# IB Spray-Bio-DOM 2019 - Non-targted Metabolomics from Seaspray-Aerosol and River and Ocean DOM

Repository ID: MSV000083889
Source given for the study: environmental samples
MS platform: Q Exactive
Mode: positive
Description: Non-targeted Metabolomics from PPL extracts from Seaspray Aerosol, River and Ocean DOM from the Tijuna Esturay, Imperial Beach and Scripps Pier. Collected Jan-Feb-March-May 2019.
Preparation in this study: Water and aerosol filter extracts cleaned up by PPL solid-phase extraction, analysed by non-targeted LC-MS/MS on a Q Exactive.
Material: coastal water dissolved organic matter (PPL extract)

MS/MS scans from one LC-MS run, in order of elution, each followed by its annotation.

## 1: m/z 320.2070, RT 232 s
79.055 <1>
81.070 <2>
89.024 <1>
97.065 <2>
103.039 <3>
111.081 <2>
113.096 <3>
115.076 <2>
125.060 <5> [C7H9O2+]
141.091 <3>
143.071 <5> [C7H11O3+]
169.086 <24> [C9H13O3+]
201.113 <100> [C10H17O4+]
320.210 <30> [C15H30NO6+ precursor]
Interpretation: Ion formula probably C15H30NO6+. Confidence 0.61.

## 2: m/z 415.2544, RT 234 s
83.049 <11> [C5H7O+]
84.081 <2>
87.044 <7> [C4H7O2+]
89.060 <100> [C4H9O2+]
97.065 <1>
101.060 <2>
107.071 <3>
109.065 <2>
113.060 <3>
115.076 <3>
127.075 <3>
130.087 <1>
131.071 <3>
133.086 <60>
141.091 <1>
162.055 <3>
177.112 <10> [C8H17O4+]
415.254 <3> [C18H39O10+ precursor]
Interpretation: Composition C18H39O10+; not identified further. Confidence 0.98.

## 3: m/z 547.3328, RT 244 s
87.044 <12> [C4H7O2+]
89.060 <100> [C4H9O2+]
107.070 <3>
117.091 <1>
130.086 <1>
131.071 <3>
133.086 <56>
175.096 <1>
177.112 <11> [C8H17O4+]
221.139 <1>
465.231 <4>
467.238 <4>
Interpretation: Composition C24H51O13+; not identified further. Likely class: Organooxygen compounds. Confidence 0.99.

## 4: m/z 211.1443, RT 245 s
95.086 <8> [C7H11+]
105.070 <9> [C8H9+]
107.086 <9> [C8H11+]
109.065 <9> [C7H9O+]
109.101 <9> [C8H13+]
114.092 <7> [C6H12NO+]
119.086 <7> [C9H11+]
123.081 <7> [C8H11O+]
123.092 <14> [C7H11N2+]
133.101 <17>
147.117 <13>
151.075 <10> [C9H11O2+]
151.087 <20> [C8H11N2O+]
153.091 <9> [C9H13O2+]
169.061 <13>
183.150 <9> [C10H19N2O+]
193.123 <12>
211.145 <100> [C11H19N2O2+ precursor]
Interpretation: Ion formula probably C11H19N2O2+. Confidence 0.89.

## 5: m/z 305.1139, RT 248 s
101.060 <5> [C5H9O2+]
110.060 <3>
115.076 <17> [C6H11O2+]
132.102 <17>
146.060 <3>
158.060 <3>
163.074 <3>
164.071 <5> [C9H10NO2+]
174.055 <10> [C10H8NO2+]
185.071 <2>
214.087 <5> [C13H12NO2+]
228.103 <5> [C14H14NO2+]
245.093 <100> [C13H13N2O3+]
256.097 <10>
273.124 <9>
287.139 <15>
288.123 <4>
305.114 <68> [C15H17N2O5+ precursor]
Interpretation: Ion C15H17N2O5+, likely [M+H]+ of C15H16N2O5; structure open. Confidence 0.84.
